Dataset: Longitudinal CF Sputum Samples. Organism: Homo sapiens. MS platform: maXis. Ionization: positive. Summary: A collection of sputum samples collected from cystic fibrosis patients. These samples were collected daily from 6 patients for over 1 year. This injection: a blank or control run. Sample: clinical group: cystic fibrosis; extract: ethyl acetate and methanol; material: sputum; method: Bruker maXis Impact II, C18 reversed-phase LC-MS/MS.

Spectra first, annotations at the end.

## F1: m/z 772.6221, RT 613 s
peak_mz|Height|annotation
86.091|4|
123.039|12|
137.053|5|
181.082|4|
184.071|100|C5H15NO4P+
193.082|6|
195.099|9|
197.076|13|
209.075|10|
223.091|5|
237.109|6|
251.123|6|
255.118|10|
267.122|4|
311.146|4|
325.169|5|
349.205|4|
385.188|10|
## F2: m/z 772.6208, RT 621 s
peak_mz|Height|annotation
121.062|8|
123.038|12|
137.057|12|
184.072|100|C5H15NO4P+
185.075|15|
193.079|6|
195.003|6|
209.077|10|
211.095|9|C11H15O4+
223.092|7|
237.112|7|C13H17O4+
255.119|7|
277.143|8|C16H21O4+
339.290|11|C21H39O3+
341.161|10|
383.208|5|
397.182|8|
399.202|5|

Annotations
F1 (772.6221): ether phosphatidylcholine; PC O-36:2; C44H86NO7P; [M+H]+.
F2 (772.6208): Lipid: PC O-36:2 (C44H86NO7P, [M+H]+).
